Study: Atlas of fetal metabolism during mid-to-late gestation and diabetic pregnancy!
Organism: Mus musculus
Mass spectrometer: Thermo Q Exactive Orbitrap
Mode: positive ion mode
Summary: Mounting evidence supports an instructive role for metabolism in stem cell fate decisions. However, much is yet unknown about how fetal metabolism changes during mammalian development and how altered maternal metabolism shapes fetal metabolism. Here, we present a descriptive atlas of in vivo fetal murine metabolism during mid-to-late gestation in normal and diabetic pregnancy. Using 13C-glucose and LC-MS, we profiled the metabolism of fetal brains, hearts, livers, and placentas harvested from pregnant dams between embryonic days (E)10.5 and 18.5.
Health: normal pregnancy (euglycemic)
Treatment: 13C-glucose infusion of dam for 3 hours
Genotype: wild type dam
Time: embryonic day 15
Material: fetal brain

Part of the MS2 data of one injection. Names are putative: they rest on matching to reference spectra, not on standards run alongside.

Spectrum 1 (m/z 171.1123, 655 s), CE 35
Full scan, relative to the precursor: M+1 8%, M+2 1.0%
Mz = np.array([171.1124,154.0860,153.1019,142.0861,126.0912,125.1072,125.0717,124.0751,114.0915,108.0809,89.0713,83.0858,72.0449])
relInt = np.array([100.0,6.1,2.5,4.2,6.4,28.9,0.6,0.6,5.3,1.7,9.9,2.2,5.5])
Composition C8H15N2O2+; not identified further. Estimated probability 0.99.
Candidates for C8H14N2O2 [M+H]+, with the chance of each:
- 1,5-diazecane-2,6-dione, O=C1CCCCNC(=O)CCN1, p=0.10
- other, p=0.90
Fragment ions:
- 171.1124: precursor
- 154.0860: C8H12NO2+ (NH3 lost)
- 153.1019: C8H13N2O+ (H2O lost)
- 142.0861: C7H12NO2+ (CH3N lost)
- 126.0912: C7H12NO+ (CH3NO lost)
- 125.1072: C7H13N2+ (CH2O2 lost)
- 114.0915: C6H12NO+ (C2H3NO lost)
- 108.0809: C7H10N+ (CH5NO2 lost)
- 89.0713: C3H9N2O+ (C5H6O lost)
- 83.0858: C6H11+ (C2H4N2O2 lost)
- 72.0449: C3H6NO+ (C5H9NO lost)

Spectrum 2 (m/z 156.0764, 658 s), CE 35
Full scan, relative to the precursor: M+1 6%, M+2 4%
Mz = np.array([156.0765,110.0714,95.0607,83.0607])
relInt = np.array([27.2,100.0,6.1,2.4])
[M+H]+ of C6H9N3O2: histidine, NC(Cc1c[nH]cn1)C(=O)O. Class: Carboxylic acids and derivatives. Estimated probability 0.91.
Candidates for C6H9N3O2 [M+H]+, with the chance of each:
- histidine, NC(Cc1c[nH]cn1)C(=O)O, p=0.91
- other, p=0.09
Fragment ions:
- 156.0765: precursor
- 110.0714: C5H8N3+ histidine immonium
- 95.0607: C5H7N2+ (CH3NO2 lost)

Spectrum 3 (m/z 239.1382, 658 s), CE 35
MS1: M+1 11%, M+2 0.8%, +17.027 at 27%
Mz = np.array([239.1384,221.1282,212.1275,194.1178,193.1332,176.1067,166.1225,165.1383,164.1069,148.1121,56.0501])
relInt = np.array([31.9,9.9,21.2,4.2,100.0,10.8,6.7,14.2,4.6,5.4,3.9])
Composition C12H19N2O3+; not identified further. Class: Carboxylic acids and derivatives. Estimated probability 0.98.
Candidates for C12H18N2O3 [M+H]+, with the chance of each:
- O=C(O)C1C2CNCC(C2)C2CCCC(=O)N21, p=0.04
- 2-amino-6-(2-formyl-5-methylpyrrol-1-yl)hexanoic acid, Cc1ccc(C=O)n1CCCCC(N)C(=O)O (in silico), p=0.04
- O=C(O)C1CC2(CN1)CC1(CCCC1)NC2=O, p=0.03
- other, p=0.89
Fragment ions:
- 239.1384: precursor
- 221.1282: C12H17N2O2+ (H2O lost)
- 212.1275: C11H18NO3+ (HCN lost)
- 194.1178: C11H16NO2+ (CH3NO lost)
- 193.1332: C11H17N2O+ (CH2O2 lost)
- 176.1067: C11H14NO+ (CH5NO2 lost)
- 166.1225: C10H16NO+ (C2H3NO2 lost)
- 165.1383: C10H17N2+ (C2H2O3 lost)
- 164.1069: C10H14NO+ (C2H5NO2 lost)
- 148.1121: C10H14N+ (C2H5NO3 lost)

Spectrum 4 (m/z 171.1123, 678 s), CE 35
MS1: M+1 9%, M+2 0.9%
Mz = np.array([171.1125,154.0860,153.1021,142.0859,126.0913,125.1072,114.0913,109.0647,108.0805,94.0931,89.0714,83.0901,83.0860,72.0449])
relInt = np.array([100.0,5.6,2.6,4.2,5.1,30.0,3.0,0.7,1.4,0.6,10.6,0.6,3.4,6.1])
Composition C8H15N2O2+; not identified further. Estimated probability 0.99.
Candidates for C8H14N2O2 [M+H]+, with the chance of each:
- 1,5-diazecane-2,6-dione, O=C1CCCCNC(=O)CCN1, p=0.10
- other, p=0.90
Fragment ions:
- 171.1125: precursor
- 154.0860: C8H12NO2+ (NH3 lost)
- 153.1021: C8H13N2O+ (H2O lost)
- 142.0859: C7H12NO2+ (CH3N lost)
- 126.0913: C7H12NO+ (CH3NO lost)
- 125.1072: C7H13N2+ (CH2O2 lost)
- 114.0913: C6H12NO+ (C2H3NO lost)
- 108.0805: C7H10N+ (CH5NO2 lost)
- 89.0714: C3H9N2O+ (C5H6O lost)
- 83.0860: C6H11+ (C2H4N2O2 lost)
- 72.0449: C3H6NO+ (C5H9NO lost)

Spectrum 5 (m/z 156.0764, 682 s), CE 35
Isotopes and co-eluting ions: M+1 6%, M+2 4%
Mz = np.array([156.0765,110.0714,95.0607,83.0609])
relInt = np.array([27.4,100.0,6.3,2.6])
[M+H]+ of C6H9N3O2: histidine, NC(Cc1c[nH]cn1)C(=O)O. Class: Carboxylic acids and derivatives. Estimated probability 0.91.
Candidates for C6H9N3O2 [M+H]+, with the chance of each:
- histidine, NC(Cc1c[nH]cn1)C(=O)O, p=0.91
- other, p=0.09
Fragment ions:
- 156.0765: precursor
- 110.0714: C5H8N3+ histidine immonium
- 95.0607: C5H7N2+ (CH3NO2 lost)

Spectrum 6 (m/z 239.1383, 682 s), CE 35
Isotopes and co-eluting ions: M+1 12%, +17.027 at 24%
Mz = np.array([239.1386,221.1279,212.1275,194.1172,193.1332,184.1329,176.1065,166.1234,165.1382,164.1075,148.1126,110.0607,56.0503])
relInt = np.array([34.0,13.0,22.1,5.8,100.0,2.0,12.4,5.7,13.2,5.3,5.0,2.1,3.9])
Composition C12H19N2O3+; not identified further. Class: Carboxylic acids and derivatives. Estimated probability 0.98.
Candidates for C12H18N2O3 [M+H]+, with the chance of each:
- O=C(O)C1C2CNCC(C2)C2CCCC(=O)N21, p=0.04
- 2-amino-6-(2-formyl-5-methylpyrrol-1-yl)hexanoic acid, Cc1ccc(C=O)n1CCCCC(N)C(=O)O (in silico), p=0.04
- O=C(O)C1CC2(CN1)CC1(CCCC1)NC2=O, p=0.03
- other, p=0.89
Fragment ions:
- 239.1386: precursor
- 221.1279: C12H17N2O2+ (H2O lost)
- 212.1275: C11H18NO3+ (HCN lost)
- 194.1172: C11H16NO2+ (CH3NO lost)
- 193.1332: C11H17N2O+ (CH2O2 lost)
- 176.1065: C11H14NO+ (CH5NO2 lost)
- 166.1234: C10H16NO+ (C2H3NO2 lost)
- 165.1382: C10H17N2+ (C2H2O3 lost)
- 164.1075: C10H14NO+ (C2H5NO2 lost)
- 148.1126: C10H14N+ (C2H5NO3 lost)

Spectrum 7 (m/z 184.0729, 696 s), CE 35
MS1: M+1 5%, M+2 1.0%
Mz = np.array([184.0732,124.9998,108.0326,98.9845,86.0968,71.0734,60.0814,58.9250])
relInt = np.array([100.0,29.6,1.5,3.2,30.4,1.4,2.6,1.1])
Composition C5H15NO4P+; not identified further. Estimated probability 1.00.
Fragment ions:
- 184.0732: precursor
- 124.9998: C2H6O4P+ (C3H9N lost)
- 98.9845: H4O4P+ (C5H11N lost)
- 86.0968: C5H12N+ (H3PO4 lost)
- 60.0814: C3H10N+

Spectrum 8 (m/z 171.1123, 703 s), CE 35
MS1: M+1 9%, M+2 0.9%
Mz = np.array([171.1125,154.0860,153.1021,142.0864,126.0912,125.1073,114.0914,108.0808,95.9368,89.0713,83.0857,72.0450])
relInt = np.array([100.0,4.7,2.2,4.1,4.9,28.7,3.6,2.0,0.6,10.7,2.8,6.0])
Composition C8H15N2O2+; not identified further. Estimated probability 0.99.
Candidates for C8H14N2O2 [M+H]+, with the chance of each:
- 1,5-diazecane-2,6-dione, O=C1CCCCNC(=O)CCN1, p=0.10
- other, p=0.90
Fragment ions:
- 171.1125: precursor
- 154.0860: C8H12NO2+ (NH3 lost)
- 153.1021: C8H13N2O+ (H2O lost)
- 142.0864: C7H12NO2+ (CH3N lost)
- 126.0912: C7H12NO+ (CH3NO lost)
- 125.1073: C7H13N2+ (CH2O2 lost)
- 114.0914: C6H12NO+ (C2H3NO lost)
- 108.0808: C7H10N+ (CH5NO2 lost)
- 89.0713: C3H9N2O+ (C5H6O lost)
- 83.0857: C6H11+ (C2H4N2O2 lost)
- 72.0450: C3H6NO+ (C5H9NO lost)

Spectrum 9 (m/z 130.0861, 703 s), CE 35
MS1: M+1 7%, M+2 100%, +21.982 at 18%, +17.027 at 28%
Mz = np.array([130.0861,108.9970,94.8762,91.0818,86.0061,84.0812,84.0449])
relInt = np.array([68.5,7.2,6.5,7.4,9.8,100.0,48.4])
Composition C6H12NO2+; not identified further. Estimated probability 0.99.
Fragment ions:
- 130.0861: precursor
- 84.0812: C5H10N+ (CH2O2 lost)
- 84.0449: C4H6NO+ (C2H6O lost)

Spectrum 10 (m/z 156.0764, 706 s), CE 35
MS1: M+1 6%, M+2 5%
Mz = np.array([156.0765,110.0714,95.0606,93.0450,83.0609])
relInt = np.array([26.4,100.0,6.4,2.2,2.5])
[M+H]+ of C6H9N3O2: histidine, NC(Cc1c[nH]cn1)C(=O)O. Class: Carboxylic acids and derivatives. Estimated probability 0.91.
Candidates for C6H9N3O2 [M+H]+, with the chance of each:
- histidine, NC(Cc1c[nH]cn1)C(=O)O, p=0.91
- other, p=0.09
Fragment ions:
- 156.0765: precursor
- 110.0714: C5H8N3+ histidine immonium
- 95.0606: C5H7N2+ (CH3NO2 lost)

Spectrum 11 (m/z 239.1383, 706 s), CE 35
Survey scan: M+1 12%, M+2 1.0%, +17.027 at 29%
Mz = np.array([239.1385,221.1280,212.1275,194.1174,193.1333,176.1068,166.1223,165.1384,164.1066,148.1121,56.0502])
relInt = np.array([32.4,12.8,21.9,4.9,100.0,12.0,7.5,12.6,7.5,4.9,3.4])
Composition C12H19N2O3+; not identified further. Class: Carboxylic acids and derivatives. Estimated probability 0.98.
Candidates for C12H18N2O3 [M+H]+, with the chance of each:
- O=C(O)C1C2CNCC(C2)C2CCCC(=O)N21, p=0.04
- 2-amino-6-(2-formyl-5-methylpyrrol-1-yl)hexanoic acid, Cc1ccc(C=O)n1CCCCC(N)C(=O)O (in silico), p=0.04
- O=C(O)C1CC2(CN1)CC1(CCCC1)NC2=O, p=0.03
- other, p=0.89
Fragment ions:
- 239.1385: precursor
- 221.1280: C12H17N2O2+ (H2O lost)
- 212.1275: C11H18NO3+ (HCN lost)
- 194.1174: C11H16NO2+ (CH3NO lost)
- 193.1333: C11H17N2O+ (CH2O2 lost)
- 176.1068: C11H14NO+ (CH5NO2 lost)
- 166.1223: C10H16NO+ (C2H3NO2 lost)
- 165.1384: C10H17N2+ (C2H2O3 lost)
- 164.1066: C10H14NO+ (C2H5NO2 lost)
- 148.1121: C10H14N+ (C2H5NO3 lost)

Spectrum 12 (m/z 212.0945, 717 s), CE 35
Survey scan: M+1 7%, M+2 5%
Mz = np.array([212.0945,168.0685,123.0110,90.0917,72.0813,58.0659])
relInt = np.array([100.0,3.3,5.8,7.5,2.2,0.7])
Composition C7H18NO4S+; not identified further. Class: Organic sulfonic acids and derivatives. Estimated probability 1.00.
Candidates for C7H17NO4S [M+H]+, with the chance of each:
- C[N+](C)(CCO)CCCS(=O)(=O)[O-], p=0.30
- other, p=0.70
Fragment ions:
- 212.0945: precursor
- 168.0685: C5H14NO3S+ (C2H4O lost)
- 123.0110: C3H7O3S+ (C4H11NO lost)
- 90.0917: C4H12NO+
- 72.0813: C4H10N+
- 58.0659: C3H8N+

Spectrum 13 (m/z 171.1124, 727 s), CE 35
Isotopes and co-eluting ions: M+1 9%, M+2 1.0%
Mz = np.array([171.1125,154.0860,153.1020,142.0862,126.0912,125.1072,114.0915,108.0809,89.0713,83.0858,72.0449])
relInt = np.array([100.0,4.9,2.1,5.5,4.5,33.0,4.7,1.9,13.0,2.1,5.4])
Composition C8H15N2O2+; not identified further. Estimated probability 0.99.
Candidates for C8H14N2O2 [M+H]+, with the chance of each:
- 1,5-diazecane-2,6-dione, O=C1CCCCNC(=O)CCN1, p=0.10
- other, p=0.90
Fragment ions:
- 171.1125: precursor
- 154.0860: C8H12NO2+ (NH3 lost)
- 153.1020: C8H13N2O+ (H2O lost)
- 142.0862: C7H12NO2+ (CH3N lost)
- 126.0912: C7H12NO+ (CH3NO lost)
- 125.1072: C7H13N2+ (CH2O2 lost)
- 114.0915: C6H12NO+ (C2H3NO lost)
- 108.0809: C7H10N+ (CH5NO2 lost)
- 89.0713: C3H9N2O+ (C5H6O lost)
- 83.0858: C6H11+ (C2H4N2O2 lost)
- 72.0449: C3H6NO+ (C5H9NO lost)

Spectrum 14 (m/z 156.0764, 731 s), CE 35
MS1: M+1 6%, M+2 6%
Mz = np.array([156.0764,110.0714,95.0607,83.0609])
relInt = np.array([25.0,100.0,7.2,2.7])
[M+H]+ of C6H9N3O2: histidine, NC(Cc1c[nH]cn1)C(=O)O. Class: Carboxylic acids and derivatives. Estimated probability 0.91.
Candidates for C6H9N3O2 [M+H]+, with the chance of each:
- histidine, NC(Cc1c[nH]cn1)C(=O)O, p=0.91
- other, p=0.09
Fragment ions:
- 156.0764: precursor
- 110.0714: C5H8N3+ histidine immonium
- 95.0607: C5H7N2+ (CH3NO2 lost)

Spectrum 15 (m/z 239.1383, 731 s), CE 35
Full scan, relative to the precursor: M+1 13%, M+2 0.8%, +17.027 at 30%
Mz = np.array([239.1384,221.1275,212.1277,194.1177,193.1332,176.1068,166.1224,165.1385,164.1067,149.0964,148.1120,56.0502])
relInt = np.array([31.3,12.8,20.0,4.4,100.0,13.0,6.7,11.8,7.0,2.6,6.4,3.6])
Composition C12H19N2O3+; not identified further. Class: Carboxylic acids and derivatives. Estimated probability 0.98.
Candidates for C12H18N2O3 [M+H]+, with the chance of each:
- O=C(O)C1C2CNCC(C2)C2CCCC(=O)N21, p=0.04
- 2-amino-6-(2-formyl-5-methylpyrrol-1-yl)hexanoic acid, Cc1ccc(C=O)n1CCCCC(N)C(=O)O (in silico), p=0.04
- O=C(O)C1CC2(CN1)CC1(CCCC1)NC2=O, p=0.03
- other, p=0.89
Fragment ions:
- 239.1384: precursor
- 221.1275: C12H17N2O2+ (H2O lost)
- 212.1277: C11H18NO3+ (HCN lost)
- 194.1177: C11H16NO2+ (CH3NO lost)
- 193.1332: C11H17N2O+ (CH2O2 lost)
- 176.1068: C11H14NO+ (CH5NO2 lost)
- 166.1224: C10H16NO+ (C2H3NO2 lost)
- 165.1385: C10H17N2+ (C2H2O3 lost)
- 164.1067: C10H14NO+ (C2H5NO2 lost)
- 148.1120: C10H14N+ (C2H5NO3 lost)

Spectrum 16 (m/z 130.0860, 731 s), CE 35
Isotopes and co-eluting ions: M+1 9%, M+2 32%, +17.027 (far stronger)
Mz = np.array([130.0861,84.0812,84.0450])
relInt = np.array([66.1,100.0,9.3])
C6H12NO2+; most likely C6H11NO2 as [M+H]+. No structure assigned. Class: Carboxylic acids and derivatives. Estimated probability 0.94.
Candidates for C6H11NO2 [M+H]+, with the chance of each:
- Pipecolic acid, O=C(O)C1CCCCN1, p=0.42
- N-Methyl-L-proline, CN1CCCC1C(=O)O, p=0.04
- other, p=0.54
Fragment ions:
- 130.0861: precursor
- 84.0812: C5H10N+ (CH2O2 lost)
- 84.0450: C4H6NO+ (C2H6O lost)

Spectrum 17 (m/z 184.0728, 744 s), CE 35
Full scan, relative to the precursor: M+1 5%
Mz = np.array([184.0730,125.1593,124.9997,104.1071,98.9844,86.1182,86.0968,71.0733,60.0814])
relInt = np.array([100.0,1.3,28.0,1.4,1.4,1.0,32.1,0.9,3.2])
Composition C5H15NO4P+; not identified further. Estimated probability 1.00.
Fragment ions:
- 184.0730: precursor
- 124.9997: C2H6O4P+ (C3H9N lost)
- 104.1071: C5H14NO+ (HPO3 lost)
- 98.9844: H4O4P+ (C5H11N lost)
- 86.0968: C5H12N+ (H3PO4 lost)
- 60.0814: C3H10N+

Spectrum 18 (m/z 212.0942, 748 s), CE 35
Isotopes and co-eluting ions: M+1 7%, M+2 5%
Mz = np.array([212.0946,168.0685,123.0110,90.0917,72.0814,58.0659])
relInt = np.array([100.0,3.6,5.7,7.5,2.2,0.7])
Composition C7H18NO4S+; not identified further. Class: Organic sulfonic acids and derivatives. Estimated probability 1.00.
Candidates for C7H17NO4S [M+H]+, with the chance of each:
- C[N+](C)(CCO)CCCS(=O)(=O)[O-], p=0.30
- other, p=0.70
Fragment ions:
- 212.0946: precursor
- 168.0685: C5H14NO3S+ (C2H4O lost)
- 123.0110: C3H7O3S+ (C4H11NO lost)
- 90.0917: C4H12NO+
- 72.0814: C4H10N+
- 58.0659: C3H8N+

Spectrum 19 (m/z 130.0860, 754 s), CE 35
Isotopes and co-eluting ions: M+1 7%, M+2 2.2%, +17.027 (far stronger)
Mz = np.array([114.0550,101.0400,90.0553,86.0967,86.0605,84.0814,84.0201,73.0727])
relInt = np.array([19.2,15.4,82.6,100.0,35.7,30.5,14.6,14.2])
Composition C6H12NO2+; not identified further. Estimated probability 1.00.
Fragment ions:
- 114.0550: C5H8NO2+ (CH4 lost)
- 90.0553: C3H8NO2+ (C3H4 lost)
- 86.0967: C5H12N+ (CO2 lost)
- 86.0605: C4H8NO+ (C2H4O lost)
- 84.0814: C5H10N+ (CH2O2 lost)

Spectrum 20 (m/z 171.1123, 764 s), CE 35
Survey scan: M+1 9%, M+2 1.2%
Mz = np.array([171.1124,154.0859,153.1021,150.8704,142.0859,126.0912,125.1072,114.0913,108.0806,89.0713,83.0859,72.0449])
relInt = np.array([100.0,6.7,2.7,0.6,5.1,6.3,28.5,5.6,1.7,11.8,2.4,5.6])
Composition C8H15N2O2+; not identified further. Estimated probability 0.99.
Candidates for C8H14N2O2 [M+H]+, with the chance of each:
- 1,5-diazecane-2,6-dione, O=C1CCCCNC(=O)CCN1, p=0.10
- other, p=0.90
Fragment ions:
- 171.1124: precursor
- 154.0859: C8H12NO2+ (NH3 lost)
- 153.1021: C8H13N2O+ (H2O lost)
- 142.0859: C7H12NO2+ (CH3N lost)
- 126.0912: C7H12NO+ (CH3NO lost)
- 125.1072: C7H13N2+ (CH2O2 lost)
- 114.0913: C6H12NO+ (C2H3NO lost)
- 108.0806: C7H10N+ (CH5NO2 lost)
- 89.0713: C3H9N2O+ (C5H6O lost)
- 83.0859: C6H11+ (C2H4N2O2 lost)
- 72.0449: C3H6NO+ (C5H9NO lost)

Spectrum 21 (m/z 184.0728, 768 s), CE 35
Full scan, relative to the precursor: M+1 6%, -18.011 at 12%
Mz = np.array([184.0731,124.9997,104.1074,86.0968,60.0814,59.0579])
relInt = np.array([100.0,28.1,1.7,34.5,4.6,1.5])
[M]+ of C5H15NO4P: Phosphocholine, C[N+](C)(C)CCOP(=O)([O-])O. Estimated probability 0.96.
Candidates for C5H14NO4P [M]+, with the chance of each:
- Phosphocholine, C[N+](C)(C)CCOP(=O)([O-])O, p=0.96
- other, p=0.04
Fragment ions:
- 184.0731: precursor
- 124.9997: C2H6O4P+ (C3H9N lost)
- 104.1074: C5H14NO+ choline
- 86.0968: C5H12N+ (H3PO4 lost)
- 60.0814: C3H10N+ protonated trimethylamine

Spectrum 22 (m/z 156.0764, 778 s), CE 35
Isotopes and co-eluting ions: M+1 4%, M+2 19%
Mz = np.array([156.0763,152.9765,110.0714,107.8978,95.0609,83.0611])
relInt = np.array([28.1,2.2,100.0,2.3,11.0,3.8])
[M+H]+ of C6H9N3O2: histidine, NC(Cc1c[nH]cn1)C(=O)O, or an isomer much like it. Class: Carboxylic acids and derivatives. Estimated probability 0.92.
Candidates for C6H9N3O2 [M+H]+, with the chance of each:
- histidine, NC(Cc1c[nH]cn1)C(=O)O, p=0.46
- other, p=0.54
Fragment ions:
- 156.0763: precursor
- 110.0714: C5H8N3+ (CH2O2 lost)
- 95.0609: C5H7N2+ (CH3NO2 lost)

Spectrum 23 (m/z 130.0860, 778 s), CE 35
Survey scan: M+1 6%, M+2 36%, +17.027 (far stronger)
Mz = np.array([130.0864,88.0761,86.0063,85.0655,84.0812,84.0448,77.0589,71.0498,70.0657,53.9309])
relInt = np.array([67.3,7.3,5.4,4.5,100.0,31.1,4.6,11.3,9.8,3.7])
Composition C6H12NO2+; not identified further. Class: Carboxylic acids and derivatives. Estimated probability 1.00.
Fragment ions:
- 130.0864: precursor
- 88.0761: C4H10NO+ (C2H2O lost)
- 85.0655: C5H9O+ (CH3NO lost)
- 84.0812: C5H10N+ (CH2O2 lost)
- 84.0448: C4H6NO+ (C2H6O lost)
- 77.0589: C3H9O2+ (C3H3N lost)
- 71.0498: C4H7O+ (C2H5NO lost)
- 70.0657: C4H8N+ (C2H4O2 lost)

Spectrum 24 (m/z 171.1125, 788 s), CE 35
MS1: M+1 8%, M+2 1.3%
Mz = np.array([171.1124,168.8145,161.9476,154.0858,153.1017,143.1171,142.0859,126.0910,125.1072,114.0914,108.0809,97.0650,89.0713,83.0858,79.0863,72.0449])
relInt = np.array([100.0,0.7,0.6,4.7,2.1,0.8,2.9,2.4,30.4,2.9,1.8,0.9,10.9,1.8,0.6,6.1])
Composition C8H15N2O2+; not identified further. Estimated probability 0.99.
Candidates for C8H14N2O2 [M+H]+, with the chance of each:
- 1,5-diazecane-2,6-dione, O=C1CCCCNC(=O)CCN1, p=0.10
- other, p=0.90
Fragment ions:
- 171.1124: precursor
- 154.0858: C8H12NO2+ (NH3 lost)
- 153.1017: C8H13N2O+ (H2O lost)
- 142.0859: C7H12NO2+ (CH3N lost)
- 126.0910: C7H12NO+ (CH3NO lost)
- 125.1072: C7H13N2+ (CH2O2 lost)
- 114.0914: C6H12NO+ (C2H3NO lost)
- 108.0809: C7H10N+ (CH5NO2 lost)
- 89.0713: C3H9N2O+ (C5H6O lost)
- 83.0858: C6H11+ (C2H4N2O2 lost)
- 72.0449: C3H6NO+ (C5H9NO lost)

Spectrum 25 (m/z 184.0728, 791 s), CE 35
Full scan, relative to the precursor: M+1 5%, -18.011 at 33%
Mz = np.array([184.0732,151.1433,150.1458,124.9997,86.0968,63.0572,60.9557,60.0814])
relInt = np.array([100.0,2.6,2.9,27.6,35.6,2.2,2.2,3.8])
[M]+ of C5H15NO4P: Phosphocholine, C[N+](C)(C)CCOP(=O)([O-])O. Estimated probability 0.94.
Candidates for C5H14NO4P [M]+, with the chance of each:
- Phosphocholine, C[N+](C)(C)CCOP(=O)([O-])O, p=0.94
- other, p=0.06
Fragment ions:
- 184.0732: precursor
- 124.9997: C2H6O4P+ (C3H9N lost)
- 86.0968: C5H12N+ (H3PO4 lost)
- 60.0814: C3H10N+ protonated trimethylamine

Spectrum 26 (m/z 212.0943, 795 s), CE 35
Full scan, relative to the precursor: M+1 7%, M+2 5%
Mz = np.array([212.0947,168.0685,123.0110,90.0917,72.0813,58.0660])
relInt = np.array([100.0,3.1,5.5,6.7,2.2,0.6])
Composition C7H18NO4S+; not identified further. Class: Organic sulfonic acids and derivatives. Estimated probability 1.00.
Candidates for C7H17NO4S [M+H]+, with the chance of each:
- C[N+](C)(CCO)CCCS(=O)(=O)[O-], p=0.30
- other, p=0.70
Fragment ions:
- 212.0947: precursor
- 168.0685: C5H14NO3S+ (C2H4O lost)
- 123.0110: C3H7O3S+ (C4H11NO lost)
- 90.0917: C4H12NO+
- 72.0813: C4H10N+
- 58.0660: C3H8N+

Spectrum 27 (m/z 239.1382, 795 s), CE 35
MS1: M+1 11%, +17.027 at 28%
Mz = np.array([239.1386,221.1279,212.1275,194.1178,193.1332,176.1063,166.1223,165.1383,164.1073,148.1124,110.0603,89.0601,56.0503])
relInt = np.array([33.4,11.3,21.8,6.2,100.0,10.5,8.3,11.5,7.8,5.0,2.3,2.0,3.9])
Composition C12H19N2O3+; not identified further. Class: Carboxylic acids and derivatives. Estimated probability 0.98.
Candidates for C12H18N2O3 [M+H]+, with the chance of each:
- O=C(O)C1C2CNCC(C2)C2CCCC(=O)N21, p=0.04
- 2-amino-6-(2-formyl-5-methylpyrrol-1-yl)hexanoic acid, Cc1ccc(C=O)n1CCCCC(N)C(=O)O (in silico), p=0.04
- O=C(O)C1CC2(CN1)CC1(CCCC1)NC2=O, p=0.03
- other, p=0.89
Fragment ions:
- 239.1386: precursor
- 221.1279: C12H17N2O2+ (H2O lost)
- 212.1275: C11H18NO3+ (HCN lost)
- 194.1178: C11H16NO2+ (CH3NO lost)
- 193.1332: C11H17N2O+ (CH2O2 lost)
- 176.1063: C11H14NO+ (CH5NO2 lost)
- 166.1223: C10H16NO+ (C2H3NO2 lost)
- 165.1383: C10H17N2+ (C2H2O3 lost)
- 164.1073: C10H14NO+ (C2H5NO2 lost)
- 148.1124: C10H14N+ (C2H5NO3 lost)

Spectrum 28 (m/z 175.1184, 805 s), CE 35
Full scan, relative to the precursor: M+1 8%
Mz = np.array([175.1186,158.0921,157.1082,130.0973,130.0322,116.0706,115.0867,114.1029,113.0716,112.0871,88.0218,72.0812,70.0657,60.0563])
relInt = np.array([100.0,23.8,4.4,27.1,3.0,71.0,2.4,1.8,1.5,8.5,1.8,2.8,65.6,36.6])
[M+H]+, C6H14N4O2, N=C(N)NCCCC(N)C(=O)O, Arginine [level 2] Stereochemistry is not determined. Class: Organic acids and derivatives / Carboxylic acids and derivatives.
Fragment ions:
- 175.1186: precursor
- 158.0921: C6H12N3O2+ (NH3 lost)
- 157.1082: C6H13N4O+ (H2O lost)
- 130.0973: C5H12N3O+ (CH3NO lost)
- 116.0706: C5H10NO2+ (*CCCC(N)C(=O)O)
- 115.0867: C5H11N2O+ (CH4N2O lost)
- 114.1029: C5H12N3+ (CH3NO2 lost)
- 113.0716: C5H9N2O+ (CH6N2O lost)
- 112.0871: C5H10N3+ (CH5NO2 lost)
- 72.0812: C4H10N+
- 70.0657: C4H8N+

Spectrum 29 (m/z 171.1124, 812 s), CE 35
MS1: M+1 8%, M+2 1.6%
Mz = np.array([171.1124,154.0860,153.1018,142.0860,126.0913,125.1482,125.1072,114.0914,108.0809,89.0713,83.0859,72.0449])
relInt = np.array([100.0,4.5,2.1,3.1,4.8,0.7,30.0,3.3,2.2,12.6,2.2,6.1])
Composition C8H15N2O2+; not identified further. Estimated probability 0.99.
Candidates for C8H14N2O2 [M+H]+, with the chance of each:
- 1,5-diazecane-2,6-dione, O=C1CCCCNC(=O)CCN1, p=0.10
- other, p=0.90
Fragment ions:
- 171.1124: precursor
- 154.0860: C8H12NO2+ (NH3 lost)
- 153.1018: C8H13N2O+ (H2O lost)
- 142.0860: C7H12NO2+ (CH3N lost)
- 126.0913: C7H12NO+ (CH3NO lost)
- 125.1072: C7H13N2+ (CH2O2 lost)
- 114.0914: C6H12NO+ (C2H3NO lost)
- 108.0809: C7H10N+ (CH5NO2 lost)
- 89.0713: C3H9N2O+ (C5H6O lost)
- 83.0859: C6H11+ (C2H4N2O2 lost)
- 72.0449: C3H6NO+ (C5H9NO lost)
